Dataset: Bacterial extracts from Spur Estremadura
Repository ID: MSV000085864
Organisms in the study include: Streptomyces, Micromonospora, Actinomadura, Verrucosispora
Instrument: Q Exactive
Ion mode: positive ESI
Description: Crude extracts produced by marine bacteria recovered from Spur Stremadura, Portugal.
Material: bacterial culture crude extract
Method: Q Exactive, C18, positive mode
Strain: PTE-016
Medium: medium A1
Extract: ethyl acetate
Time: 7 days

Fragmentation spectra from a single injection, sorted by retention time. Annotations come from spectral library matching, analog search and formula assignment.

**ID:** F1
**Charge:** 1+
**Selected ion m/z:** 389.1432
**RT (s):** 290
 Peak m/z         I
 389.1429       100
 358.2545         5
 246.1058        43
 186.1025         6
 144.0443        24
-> C22H21N4OS+; most likely C22H20N4OS as [M+H]+. No structure assigned.
Ranked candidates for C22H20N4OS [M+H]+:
Cc1ccc(-n2nc3c(c2NC(=O)c2c[nH]c4ccccc24)CSC3)cc1C (13%)
Cc1ccc(-n2nc3c(c2NC(=O)c2c[nH]c4ccccc24)CSC3)c(C)c1 (12%)
other (75%)
Fragment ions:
389.1429: C22H21N4OS+ (precursor)
246.1058: C13H16N3S+
186.1025: C11H12N3+
144.0443: C9H6NO+

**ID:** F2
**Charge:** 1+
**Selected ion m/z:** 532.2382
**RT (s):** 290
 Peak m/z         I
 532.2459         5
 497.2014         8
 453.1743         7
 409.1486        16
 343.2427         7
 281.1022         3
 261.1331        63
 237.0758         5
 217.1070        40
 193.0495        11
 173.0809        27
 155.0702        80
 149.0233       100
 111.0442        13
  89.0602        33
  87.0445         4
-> C24H38NO12+; most likely C24H34O12 as [M+NH4]+. No structure assigned.
Fragment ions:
497.2014: C24H33O11+ (H2O + NH3 lost)
453.1743: C22H29O10+ (C2H9NO2 lost)
261.1331: C12H21O6+
237.0758: C12H13O5+
217.1070: C10H17O5+
193.0495: C10H9O4+
173.0809: C8H13O4+
155.0702: C8H11O3+
149.0233: C8H5O3+
111.0442: C6H7O2+
89.0602: C4H9O2+

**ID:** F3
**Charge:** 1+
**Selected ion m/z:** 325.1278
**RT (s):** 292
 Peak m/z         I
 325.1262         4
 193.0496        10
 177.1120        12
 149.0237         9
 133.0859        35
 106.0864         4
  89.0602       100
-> The ion is C16H21O7+. Likely class: Benzene and substituted derivatives.
Ranked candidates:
O=C(O)c1ccccc1C(=O)OCCOCCOCCOCCO as [M+H-H2O]+ (30%)
O=C1OCCOCCOCCOCCOC(=O)c2cccc1c2 as [M+H]+ (14%)
O=C1OCCOCCOCCOCCOC(=O)c2ccccc21 as [M+H]+ (5%)
other (51%)
Fragment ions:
325.1262: C16H21O7+ (precursor)
193.0496: C10H9O4+
177.1120: C8H17O4+
149.0237: C8H5O3+
133.0859: C6H13O3+
89.0602: C4H9O2+

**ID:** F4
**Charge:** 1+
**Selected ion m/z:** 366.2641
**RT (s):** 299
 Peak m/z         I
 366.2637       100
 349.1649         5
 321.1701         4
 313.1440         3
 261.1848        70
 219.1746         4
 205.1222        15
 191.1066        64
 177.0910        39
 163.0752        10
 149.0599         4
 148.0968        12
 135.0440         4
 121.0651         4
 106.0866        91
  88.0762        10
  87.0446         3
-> The ion is C21H36NO4+.
Fragment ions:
366.2637: C21H36NO4+ (precursor)
261.1848: C17H25O2+
219.1746: C15H23O+
205.1222: C13H17O2+
191.1066: C12H15O2+
177.0910: C11H13O2+
163.0752: C10H11O2+
149.0599: C9H9O2+
148.0968: C6H14NO3+
135.0440: C8H7O2+
106.0866: C4H12NO2+
88.0762: C4H10NO+

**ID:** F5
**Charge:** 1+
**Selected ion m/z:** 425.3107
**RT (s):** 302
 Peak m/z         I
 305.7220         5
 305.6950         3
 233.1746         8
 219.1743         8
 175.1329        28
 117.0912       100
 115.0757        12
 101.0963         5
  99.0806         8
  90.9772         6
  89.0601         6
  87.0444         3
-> The ion is C21H45O8+.
Fragment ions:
233.1746: C12H25O4+
219.1743: C15H23O+
175.1329: C9H19O3+
117.0912: C6H13O2+
115.0757: C6H11O2+
101.0963: C6H13O+
99.0806: C6H11O+
89.0601: C4H9O2+

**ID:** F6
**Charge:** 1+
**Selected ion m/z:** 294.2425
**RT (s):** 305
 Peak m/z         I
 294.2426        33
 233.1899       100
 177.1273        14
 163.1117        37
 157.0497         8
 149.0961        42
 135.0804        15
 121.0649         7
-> The ion is C18H32NO2+.
Fragment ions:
294.2426: C18H32NO2+ (precursor)
233.1899: C16H25O+ (C2H7NO lost)
177.1273: C12H17O+
163.1117: C11H15O+
149.0961: C10H13O+
135.0804: C9H11O+
121.0649: C8H9O+

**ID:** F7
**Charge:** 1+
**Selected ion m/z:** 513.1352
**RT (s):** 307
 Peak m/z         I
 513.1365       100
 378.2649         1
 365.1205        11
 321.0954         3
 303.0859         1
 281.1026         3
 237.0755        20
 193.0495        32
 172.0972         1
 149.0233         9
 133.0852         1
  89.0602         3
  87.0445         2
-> C24H26NaO11+; most likely C24H26O11 as [M+Na]+. No structure assigned. Likely class: Carboxylic acids and derivatives.
Fragment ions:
513.1365: C24H26NaO11+ (precursor)
365.1205: C16H22NaO8+
321.0954: C14H18NaO7+
281.1026: C14H17O6+
237.0755: C12H13O5+
193.0495: C10H9O4+
149.0233: C8H5O3+
89.0602: C4H9O2+
87.0445: C4H7O2+

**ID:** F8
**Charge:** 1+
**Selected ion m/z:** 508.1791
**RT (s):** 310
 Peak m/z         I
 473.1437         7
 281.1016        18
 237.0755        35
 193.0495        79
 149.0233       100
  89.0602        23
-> C24H30NO11+; most likely C24H26O11 as [M+NH4]+. No structure assigned. Likely class: Carboxylic acids and derivatives.
Fragment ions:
473.1437: C24H25O10+ (H2O + NH3 lost)
281.1016: C14H17O6+
237.0755: C12H13O5+
193.0495: C10H9O4+
149.0233: C8H5O3+
89.0602: C4H9O2+

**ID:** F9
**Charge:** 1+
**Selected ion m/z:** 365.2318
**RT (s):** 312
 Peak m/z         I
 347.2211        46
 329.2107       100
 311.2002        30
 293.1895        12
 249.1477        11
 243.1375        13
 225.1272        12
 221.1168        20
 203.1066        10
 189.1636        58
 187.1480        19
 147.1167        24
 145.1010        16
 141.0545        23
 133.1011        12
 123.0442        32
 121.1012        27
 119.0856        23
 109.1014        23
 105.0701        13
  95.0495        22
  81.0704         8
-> The ion is C21H33O5+.
Fragment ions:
347.2211: C21H31O4+ (H2O lost)
329.2107: C21H29O3+ (2 H2O lost)
311.2002: C21H27O2+ (3 H2O lost)
293.1895: C21H25O+ (H8O4 lost)
249.1477: C15H21O3+
221.1168: C13H17O3+
203.1066: C13H15O2+
189.1636: C14H21+
187.1480: C14H19+
147.1167: C11H15+
145.1010: C11H13+
141.0545: C7H9O3+
133.1011: C10H13+
123.0442: C7H7O2+
121.1012: C9H13+
119.0856: C9H11+
109.1014: C8H13+
105.0701: C8H9+
95.0495: C6H7O+
81.0704: C6H9+

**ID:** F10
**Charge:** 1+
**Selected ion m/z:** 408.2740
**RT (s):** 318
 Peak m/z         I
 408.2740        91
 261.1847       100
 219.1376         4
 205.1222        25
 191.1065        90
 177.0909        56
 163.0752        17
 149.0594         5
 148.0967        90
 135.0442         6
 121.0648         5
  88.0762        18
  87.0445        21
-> Tentative composition C23H38NO5+.
Fragment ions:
408.2740: C23H38NO5+ (precursor)
261.1847: C17H25O2+
219.1376: C14H19O2+
205.1222: C13H17O2+
191.1065: C12H15O2+
177.0909: C11H13O2+
163.0752: C10H11O2+
149.0594: C9H9O2+
148.0967: C6H14NO3+
135.0442: C8H7O2+
121.0648: C8H9O+
88.0762: C4H10NO+
87.0445: C4H7O2+

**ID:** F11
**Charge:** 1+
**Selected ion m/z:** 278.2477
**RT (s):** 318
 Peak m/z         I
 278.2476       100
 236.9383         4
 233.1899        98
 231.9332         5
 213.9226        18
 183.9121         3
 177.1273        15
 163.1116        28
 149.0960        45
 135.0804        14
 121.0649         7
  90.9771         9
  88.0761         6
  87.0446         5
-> The ion is C18H32NO+.
Fragment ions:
278.2476: C18H32NO+ (precursor)
233.1899: C16H25O+ (C2H7N lost)
177.1273: C12H17O+
163.1116: C11H15O+
149.0960: C10H13O+
135.0804: C9H11O+
121.0649: C8H9O+
88.0761: C4H10NO+

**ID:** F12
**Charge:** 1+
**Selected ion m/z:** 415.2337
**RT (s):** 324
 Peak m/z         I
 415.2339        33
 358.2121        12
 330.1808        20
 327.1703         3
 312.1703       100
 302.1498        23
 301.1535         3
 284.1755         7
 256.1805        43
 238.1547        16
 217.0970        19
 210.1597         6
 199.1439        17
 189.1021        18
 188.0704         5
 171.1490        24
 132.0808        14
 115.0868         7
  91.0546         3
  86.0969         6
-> Putatively Tentoxin (C22H30N4O4, [M+H]+): CC(C)CC1NC(=O)C(C)N(C)C(=O)CNC(=O)C(=Cc2ccccc2)N(C)C1=O Isomers are not excluded.
Fragment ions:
415.2339: C22H31N4O4+ (precursor)
358.2121: C20H28N3O3+ (C2H3NO lost)
330.1808: C18H24N3O3+ (C4H7NO lost)
327.1703: C19H23N2O3+ (C3H8N2O lost)
312.1703: C18H22N3O2+
302.1498: C16H20N3O3+
284.1755: C17H22N3O+
256.1805: C16H22N3+
238.1547: C12H20N3O2+
217.0970: C12H13N2O2+
210.1597: C11H20N3O+
199.1439: C10H19N2O2+
189.1021: C11H13N2O+
188.0704: C11H10NO2+
171.1490: C9H19N2O+
132.0808: C9H10N+
115.0868: C5H11N2O+
86.0969: C5H12N+

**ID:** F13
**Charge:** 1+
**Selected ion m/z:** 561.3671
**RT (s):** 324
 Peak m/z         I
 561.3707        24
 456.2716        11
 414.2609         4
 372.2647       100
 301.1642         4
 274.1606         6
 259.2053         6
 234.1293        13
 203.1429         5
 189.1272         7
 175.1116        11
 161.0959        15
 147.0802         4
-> No annotation.

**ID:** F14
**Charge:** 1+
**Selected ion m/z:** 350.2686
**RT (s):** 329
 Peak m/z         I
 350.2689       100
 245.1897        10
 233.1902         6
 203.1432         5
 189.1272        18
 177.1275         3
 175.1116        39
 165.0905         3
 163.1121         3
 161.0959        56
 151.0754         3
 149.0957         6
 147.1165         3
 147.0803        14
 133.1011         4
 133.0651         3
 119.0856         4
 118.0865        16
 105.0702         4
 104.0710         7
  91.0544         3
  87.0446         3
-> Tentative composition C21H36NO3+.
Fragment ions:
350.2689: C21H36NO3+ (precursor)
245.1897: C17H25O+
233.1902: C16H25O+
203.1432: C14H19O+
189.1272: C13H17O+
177.1275: C12H17O+
175.1116: C12H15O+
165.0905: C10H13O2+
163.1121: C11H15O+
161.0959: C11H13O+
151.0754: C9H11O2+
149.0957: C10H13O+
147.1165: C11H15+
147.0803: C10H11O+
133.1011: C10H13+
133.0651: C9H9O+
119.0856: C9H11+
118.0865: C5H12NO2+
105.0702: C8H9+
104.0710: C4H10NO2+
91.0544: C7H7+
87.0446: C4H7O2+

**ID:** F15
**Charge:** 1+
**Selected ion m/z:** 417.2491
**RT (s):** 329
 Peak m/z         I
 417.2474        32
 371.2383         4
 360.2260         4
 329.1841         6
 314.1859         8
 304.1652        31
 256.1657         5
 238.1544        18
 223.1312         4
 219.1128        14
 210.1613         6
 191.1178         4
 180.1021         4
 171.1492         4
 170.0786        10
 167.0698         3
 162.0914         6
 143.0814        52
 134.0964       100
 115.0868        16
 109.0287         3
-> C22H33N4O4+; most likely C22H32N4O4 as [M+H]+. No structure assigned.
Ranked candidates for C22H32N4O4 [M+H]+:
CC(C)CC1N=C(O)C(C)N(C)C(=O)CN=C(O)C(Cc2ccccc2)N(C)C1=O (14%)
CC(C)CC1NC(=O)C(Cc2ccccc2)N(C)C(=O)CNC(=O)C(C)N(C)C1=O (in silico) (3%)
other (83%)
Fragment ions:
417.2474: C22H33N4O4+ (precursor)
314.1859: C18H24N3O2+
304.1652: C16H22N3O3+
256.1657: C12H22N3O3+
238.1544: C12H20N3O2+
219.1128: C12H15N2O2+
162.0914: C10H12NO+
143.0814: C6H11N2O2+
134.0964: C9H12N+
115.0868: C5H11N2O+

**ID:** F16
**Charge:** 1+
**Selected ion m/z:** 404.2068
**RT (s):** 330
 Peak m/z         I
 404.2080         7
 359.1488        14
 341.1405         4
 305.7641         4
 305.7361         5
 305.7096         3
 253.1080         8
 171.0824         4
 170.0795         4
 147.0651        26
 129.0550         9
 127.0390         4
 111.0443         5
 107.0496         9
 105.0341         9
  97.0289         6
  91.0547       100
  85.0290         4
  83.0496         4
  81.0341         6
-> The ion is C22H30NO6+.
Fragment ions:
404.2080: C22H30NO6+ (precursor)
359.1488: C20H23O6+ (C2H7N lost)
253.1080: C13H17O5+
147.0651: C6H11O4+
129.0550: C6H9O3+
111.0443: C6H7O2+
107.0496: C7H7O+
105.0341: C7H5O+
97.0289: C5H5O2+
91.0547: C7H7+
81.0341: C5H5O+

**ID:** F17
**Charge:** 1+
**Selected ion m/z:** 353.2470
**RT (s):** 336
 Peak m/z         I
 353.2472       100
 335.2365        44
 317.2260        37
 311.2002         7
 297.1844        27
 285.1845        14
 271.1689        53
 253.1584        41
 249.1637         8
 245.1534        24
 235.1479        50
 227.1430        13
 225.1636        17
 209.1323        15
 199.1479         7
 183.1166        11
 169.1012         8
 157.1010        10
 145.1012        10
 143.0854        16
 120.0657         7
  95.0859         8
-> The ion is C24H33O2+. Likely class: Steroids and steroid derivatives.
Fragment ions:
353.2472: C24H33O2+ (precursor)
335.2365: C24H31O+ (H2O lost)
317.2260: C24H29+ (2 H2O lost)
311.2002: C21H27O2+ (C3H6 lost)
297.1844: C20H25O2+ (C4H8 lost)
285.1845: C19H25O2+ (C5H8 lost)
271.1689: C18H23O2+ (C6H10 lost)
253.1584: C18H21O+
249.1637: C19H21+
245.1534: C16H21O2+
235.1479: C18H19+
227.1430: C16H19O+
225.1636: C17H21+
209.1323: C16H17+
199.1479: C15H19+
183.1166: C14H15+
169.1012: C13H13+
157.1010: C12H13+
145.1012: C11H13+
143.0854: C11H11+
95.0859: C7H11+

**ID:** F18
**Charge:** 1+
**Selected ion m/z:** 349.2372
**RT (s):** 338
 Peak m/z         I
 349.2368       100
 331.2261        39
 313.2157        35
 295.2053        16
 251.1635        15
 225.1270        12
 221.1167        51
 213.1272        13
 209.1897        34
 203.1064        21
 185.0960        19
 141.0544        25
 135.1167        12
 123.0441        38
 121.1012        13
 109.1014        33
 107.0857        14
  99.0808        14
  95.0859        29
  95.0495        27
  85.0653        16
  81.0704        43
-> The ion is C21H33O4+. Likely class: Prenol lipids.
Fragment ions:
349.2368: C21H33O4+ (precursor)
331.2261: C21H31O3+ (H2O lost)
313.2157: C21H29O2+ (2 H2O lost)
295.2053: C21H27O+ (3 H2O lost)
251.1635: C15H23O3+ (C6H10O lost)
221.1167: C13H17O3+
209.1897: C14H25O+
203.1064: C13H15O2+
185.0960: C13H13O+
141.0544: C7H9O3+
135.1167: C10H15+
123.0441: C7H7O2+
121.1012: C9H13+
109.1014: C8H13+
107.0857: C8H11+
99.0808: C6H11O+
95.0859: C7H11+
95.0495: C6H7O+
85.0653: C5H9O+
81.0704: C6H9+

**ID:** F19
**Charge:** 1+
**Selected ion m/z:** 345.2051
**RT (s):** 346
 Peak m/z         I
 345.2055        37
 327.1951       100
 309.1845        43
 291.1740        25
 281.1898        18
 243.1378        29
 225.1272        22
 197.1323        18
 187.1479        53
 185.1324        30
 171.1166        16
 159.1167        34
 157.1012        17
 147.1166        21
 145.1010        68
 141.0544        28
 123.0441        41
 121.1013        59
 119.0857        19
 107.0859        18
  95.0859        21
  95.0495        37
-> The ion is C21H29O4+.
Fragment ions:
345.2055: C21H29O4+ (precursor)
327.1951: C21H27O3+ (H2O lost)
309.1845: C21H25O2+ (2 H2O lost)
291.1740: C21H23O+ (3 H2O lost)
281.1898: C20H25O+ (CH2O2 + H2O lost)
243.1378: C16H19O2+
225.1272: C16H17O+
197.1323: C15H17+
187.1479: C14H19+
185.1324: C14H17+
171.1166: C13H15+
159.1167: C12H15+
157.1012: C12H13+
147.1166: C11H15+
145.1010: C11H13+
141.0544: C7H9O3+
123.0441: C7H7O2+
121.1013: C9H13+
119.0857: C9H11+
107.0859: C8H11+
95.0859: C7H11+
95.0495: C6H7O+

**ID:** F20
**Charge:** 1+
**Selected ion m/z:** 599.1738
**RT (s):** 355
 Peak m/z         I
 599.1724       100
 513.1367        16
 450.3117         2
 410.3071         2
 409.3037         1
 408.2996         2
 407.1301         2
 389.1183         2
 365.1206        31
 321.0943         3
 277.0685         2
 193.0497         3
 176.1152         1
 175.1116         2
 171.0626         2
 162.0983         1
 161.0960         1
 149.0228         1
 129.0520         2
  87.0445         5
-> C28H32NaO13+; most likely C28H32O13 as [M+Na]+. No structure assigned. Likely class: Carboxylic acids and derivatives.
Ranked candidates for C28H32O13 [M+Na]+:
CC(=O)OCCOC(=O)c1ccccc1C(=O)OCCOCCOC(=O)c1ccccc1C(=O)OCCOCCO (in silico) (14%)
other (86%)
Fragment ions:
599.1724: C28H32NaO13+ (precursor)
513.1367: C24H26NaO11+ (C4H6O2 lost)
407.1301: C18H24NaO9+
365.1206: C16H22NaO8+
321.0943: C14H18NaO7+
277.0685: C12H14NaO6+
193.0497: C10H9O4+
175.1116: C12H15O+
171.0626: C6H12NaO4+
161.0960: C11H13O+
129.0520: C4H10NaO3+
87.0445: C4H7O2+
